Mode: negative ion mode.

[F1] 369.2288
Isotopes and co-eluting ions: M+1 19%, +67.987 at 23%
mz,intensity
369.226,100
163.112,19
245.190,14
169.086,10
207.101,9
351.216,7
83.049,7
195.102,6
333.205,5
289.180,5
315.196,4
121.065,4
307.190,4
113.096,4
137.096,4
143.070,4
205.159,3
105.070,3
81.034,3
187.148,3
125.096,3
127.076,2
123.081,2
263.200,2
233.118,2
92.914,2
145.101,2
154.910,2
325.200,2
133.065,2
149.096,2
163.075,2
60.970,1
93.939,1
Main product ions: 351.216 C20H31O5-, 245.190 C17H25O-, 207.101 C12H15O3-, 169.086 C9H13O3-, 163.112 C11H15O-, 83.049 C5H7O-. Ion C20H33O6-, likely [M-H]- of C20H34O6; structure open. Likely class: Fatty Acyls. (p = 0.95). It comes off at 9.4 min. CE 35.
Structure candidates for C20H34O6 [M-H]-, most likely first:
  0.30 6-keto-PGF1a, CCCCCC(O)C=CC1C(O)CC(O)C1CC(=O)CCCCC(=O)O
  0.08 CCCCCC(O)C=CC1C(O)CC2OC(C(O)CCCC(=O)O)CC21
  0.03 CCCCCC(O)C=CC1C(O)CC(O)C1C=CC(O)CCCC(=O)O (in silico)
  0.59 not listed

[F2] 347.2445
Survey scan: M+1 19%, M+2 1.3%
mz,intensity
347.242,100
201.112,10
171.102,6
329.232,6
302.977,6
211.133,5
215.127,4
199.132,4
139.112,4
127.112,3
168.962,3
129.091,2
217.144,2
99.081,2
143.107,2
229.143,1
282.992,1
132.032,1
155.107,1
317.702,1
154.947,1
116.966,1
Ion C18H35O6-, likely [M-H]- of C18H36O6; structure open. Likely class: Fatty Acyls. (p = 0.97). It comes off at 9.2 min. CE 35.
Structure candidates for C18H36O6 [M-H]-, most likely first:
  0.50 9,10,12,13-Tetrahydroxyoctadecanoic acid, CCCCCC(O)C(O)CC(O)C(O)CCCCCCCC(=O)O
  0.50 not listed

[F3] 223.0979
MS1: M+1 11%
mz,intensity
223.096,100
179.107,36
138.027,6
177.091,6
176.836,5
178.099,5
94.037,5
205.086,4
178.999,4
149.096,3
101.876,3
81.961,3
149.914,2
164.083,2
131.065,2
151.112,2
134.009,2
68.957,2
Fragments: 205.086 C12H13O3-, 179.107 C11H15O2-, 177.091 C11H13O2-. The ion is C12H15O4-. (p = 0.99). It comes off at 9.0 min. CE 35.

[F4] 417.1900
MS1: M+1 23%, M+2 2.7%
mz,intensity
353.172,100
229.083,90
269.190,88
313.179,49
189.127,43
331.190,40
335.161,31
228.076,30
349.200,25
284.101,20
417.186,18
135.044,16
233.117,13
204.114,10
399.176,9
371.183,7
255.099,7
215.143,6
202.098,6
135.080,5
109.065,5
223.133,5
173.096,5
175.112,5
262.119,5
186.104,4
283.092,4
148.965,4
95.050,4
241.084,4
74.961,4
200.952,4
The ion is C21H30NaO7-. This ion alone may not settle the call. (p = 0.92). It comes off at 9.2 min. CE 35.

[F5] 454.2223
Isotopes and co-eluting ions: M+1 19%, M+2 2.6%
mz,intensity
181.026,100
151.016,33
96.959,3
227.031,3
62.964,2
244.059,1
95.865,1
Fragment formulas: 181.026 C5H10O5P-, 151.016 C4H8O4P-. Formula C19H38NO9P ([M-H]-), rings plus double bonds: 2. No structure assigned. It comes off at 8.8 min. CE 35.

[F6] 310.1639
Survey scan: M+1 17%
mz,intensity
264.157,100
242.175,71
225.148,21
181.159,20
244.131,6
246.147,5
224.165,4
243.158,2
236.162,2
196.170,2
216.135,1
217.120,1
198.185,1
The ion is C14H25NNaO5-. Likely class: Fatty Acyls. This ion alone may not settle the call. (p = 0.98). It comes off at 9.3 min. CE 35.

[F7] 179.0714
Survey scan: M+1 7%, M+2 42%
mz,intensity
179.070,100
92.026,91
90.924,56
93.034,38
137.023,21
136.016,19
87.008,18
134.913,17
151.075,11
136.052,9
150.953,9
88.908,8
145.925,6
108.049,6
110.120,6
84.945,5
Ion C10H11O3-, likely [M-H]- of C10H12O3; structure open. Likely class: Benzene and substituted derivatives. (p = 0.97). It comes off at 9.2 min. CE 35.
Structure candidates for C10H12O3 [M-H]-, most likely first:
  0.27 Propylparaben, CCCOC(=O)c1ccc(O)cc1
  0.25 propyl 3-hydroxybenzoate, CCCOC(=O)c1cccc(O)c1
  0.07 Propyl 2-furanacrylate, CCCOC(=O)C=Cc1ccco1
  0.04 Isopropylparaben, CC(C)OC(=O)c1ccc(O)cc1
  0.37 not listed

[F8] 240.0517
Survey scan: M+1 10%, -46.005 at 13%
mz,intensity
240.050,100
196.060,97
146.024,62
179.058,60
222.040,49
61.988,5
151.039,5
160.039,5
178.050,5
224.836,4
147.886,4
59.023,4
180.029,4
Fragments: 222.040 C10H8NO5-, 196.060 C9H10NO4-. The ion is C10H10NO6-. (p = 0.99). It comes off at 9.1 min. CE 35.

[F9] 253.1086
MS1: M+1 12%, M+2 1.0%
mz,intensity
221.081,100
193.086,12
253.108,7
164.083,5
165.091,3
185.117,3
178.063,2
The ion is C13H17O5-. (p = 0.99). It comes off at 9.1 min. CE 35.

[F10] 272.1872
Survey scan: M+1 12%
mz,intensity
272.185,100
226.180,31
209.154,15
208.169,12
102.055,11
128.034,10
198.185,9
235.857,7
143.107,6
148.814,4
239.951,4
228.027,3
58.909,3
The ion is C14H26NO4-. (p = 0.99). It comes off at 9.1 min. CE 35.

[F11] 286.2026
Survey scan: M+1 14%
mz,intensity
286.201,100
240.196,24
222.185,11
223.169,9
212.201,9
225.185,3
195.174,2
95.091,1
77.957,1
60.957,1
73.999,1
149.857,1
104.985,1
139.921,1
The ion is C15H28NO4-. (p = 0.98). It comes off at 9.4 min. CE 35.

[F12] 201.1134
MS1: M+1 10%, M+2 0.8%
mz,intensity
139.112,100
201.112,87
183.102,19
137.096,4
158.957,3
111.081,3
Ion C10H17O4-, likely [M-H]- of C10H18O4; structure open. Likely class: Fatty Acyls. (p = 0.99). It comes off at 8.9 min. CE 35.

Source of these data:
Source: Homo sapiens
Acquired on: Thermo Fusion Tribrid Orbitrap
Material: colon biopsy
Clinical group: non-IBD control
Treatment: none (non-IBD control)
Sample: sample source: Biopsy; chromatography: Reversed phase; ACQUITY UPLC CSH C18 (100 x 1 mm, 1.7 um); factor: Control
Title: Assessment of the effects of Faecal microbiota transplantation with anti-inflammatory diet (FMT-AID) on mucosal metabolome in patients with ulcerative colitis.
